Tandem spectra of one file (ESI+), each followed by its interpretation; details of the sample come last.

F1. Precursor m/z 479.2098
91.054 <6> "C7H7+"
117.070 <4>
167.086 <4>
182.097 <5> "C13H12N+"
210.092 <6> "C14H12NO+"
211.112 <16> "C15H15O+"
224.084 <8> "C12H15ClNO+"
238.123 <100> "C16H16NO+"
239.126 <15>
250.123 <4>
268.133 <79> "C17H18NO2+"
269.137 <13>
432.172 <3>
449.199 <9> "C27H30ClN2O2+ (CH2O lost)"
479.210 <11> "C28H32ClN2O3+ precursor"
Interpretation: Likely formula C28H31ClN2O3 ([M+H]+, ion C28H32ClN2O3+). Class: Benzene and substituted derivatives. Elutes at 217 s.

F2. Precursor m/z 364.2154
55.055 <15> "C4H7+"
67.055 <15> "C5H7+"
69.070 <19> "C5H9+"
81.070 <20> "C6H9+"
83.086 <20> "C6H11+"
88.039 <16> "C3H6NO2+"
95.086 <84> "C7H11+"
96.089 <16>
97.065 <15> "C6H9O+"
97.101 <33> "C7H13+"
107.086 <15> "C8H11+"
109.101 <24> "C8H13+"
111.117 <13> "C8H15+"
121.101 <13> "C9H13+"
122.027 <30> "C3H8NO2S+"
122.097 <13> "C8H12N+"
123.117 <22> "C9H15+"
125.096 <13> "C8H13O+"
133.102 <22> "C10H13+"
137.097 <16> "C9H13O+"
147.117 <20> "C11H15+"
151.076 <28> "C9H11O2+"
163.075 <13> "C10H11O2+"
165.164 <14> "C12H21+"
189.164 <84> "C14H21+"
190.168 <16>
194.118 <39> "C11H16NO2+"
195.121 <15>
207.175 <100> "C14H23O+"
208.178 <13>
246.149 <16> "C15H20NO2+"
345.181 <36>
346.185 <30>
346.205 <24> "C17H32NO4S+ (H2O lost)"
347.187 <16>
364.215 <22> "C17H34NO5S+ precursor"
Interpretation: Likely formula C17H33NO5S ([M+H]+, ion C17H34NO5S+). Class: Carboxylic acids and derivatives. Elutes at 210 s.

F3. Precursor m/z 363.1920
67.055 <10> "C5H7+"
69.070 <11> "C5H9+"
81.070 <8> "C6H9+"
95.086 <100> "C7H11+"
97.101 <6> "C7H13+"
100.039 <9> "C4H6NO2+"
107.086 <7> "C8H11+"
119.086 <8> "C9H11+"
121.101 <7> "C9H13+"
122.028 <8>
122.097 <18> "C8H12N+"
123.081 <8> "C8H11O+"
126.022 <12>
131.050 <10> "C9H7O+"
135.081 <7> "C9H11O+"
137.060 <19> "C8H9O2+"
151.076 <47> "C9H11O2+"
152.079 <8>
161.133 <7> "C12H17+"
162.091 <7> "C10H12NO+"
163.076 <23> "C10H11O2+"
181.086 <7> "C10H13O3+"
189.165 <17> "C14H21+"
194.118 <54> "C11H16NO2+"
195.122 <12>
204.102 <9> "C12H14NO2+"
207.175 <18> "C14H23O+"
219.138 <11> "C14H19O2+"
221.129 <15> "C12H17N2O2+"
238.107 <73> "C12H16NO4+"
239.111 <10>
246.149 <38> "C15H20NO2+"
263.176 <18> "C15H23N2O2+"
345.181 <92> "C19H25N2O4+ (H2O lost)"
346.184 <18>
346.204 <8>
Interpretation: Tentative composition C19H27N2O5+. Elutes at 212 s.

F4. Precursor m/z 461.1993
62.061 <45> "C2H8NO+"
81.070 <5> "C6H9+"
84.045 <7> "C4H6NO+"
84.081 <6> "C5H10N+"
91.054 <5> "C7H7+"
91.889 <3>
93.070 <3>
95.086 <5> "C7H11+"
102.055 <4>
109.101 <3>
112.076 <5> "C6H10NO+"
119.086 <4>
130.050 <15>
148.061 <15>
161.133 <5> "C12H17+"
206.074 <23> "C12H13ClN+"
222.105 <3>
224.084 <100> "C12H15ClNO+"
225.087 <11>
226.081 <16>
240.196 <46>
241.199 <6>
252.138 <5> "C17H18NO+"
322.274 <12>
432.173 <41> "C27H27ClNO2+ (CH3N lost)"
433.177 <13>
434.170 <11>
461.199 <5> "C28H30ClN2O2+ precursor"
Interpretation: Composition C28H30ClN2O2+; not identified further. Another ion of the same compound would help confirm this. Elutes at 218 s.

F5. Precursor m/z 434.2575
67.055 <26> "C5H7+"
69.070 <24> "C5H9+"
76.022 <13> "C2H6NS+"
79.055 <14> "C6H7+"
81.070 <38> "C6H9+"
83.086 <24> "C6H11+"
88.039 <15> "C3H6NO2+"
93.070 <29> "C7H9+"
95.086 <26> "C7H11+"
97.101 <45> "C7H13+"
99.081 <13> "C6H11O+"
107.086 <27> "C8H11+"
109.101 <23> "C8H13+"
121.101 <22> "C9H13+"
122.027 <62> "C3H8NO2S+"
125.096 <73> "C8H13O+"
132.012 <15> "C4H6NO2S+"
133.102 <14> "C10H13+"
135.117 <18> "C10H15+"
147.117 <15> "C11H15+"
148.004 <16>
149.133 <14> "C11H17+"
151.112 <14> "C10H15O+"
161.133 <11> "C12H17+"
171.102 <17> "C9H15O3+"
173.117 <11> "C9H17O3+"
189.113 <69> "C9H17O4+"
190.116 <11>
202.091 <23> "C9H16NO2S+"
204.106 <12> "C9H18NO2S+"
277.216 <63> "C18H29O2+"
278.220 <12>
295.227 <27> "C18H31O3+"
398.236 <100> "C21H36NO4S+ (2 H2O lost)"
399.240 <33>
416.248 <14> "C21H38NO5S+ (H2O lost)"
Interpretation: Likely formula C21H39NO6S ([M+H]+, ion C21H40NO6S+). Elutes at 215 s.

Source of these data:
Organism: Homo sapiens
MS platform: Q Exactive
Preparation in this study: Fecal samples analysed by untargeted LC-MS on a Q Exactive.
Material: feces
Clinical group: inflammatory bowel disease
Dataset: IBD Stool Samples Metabolomics
Repository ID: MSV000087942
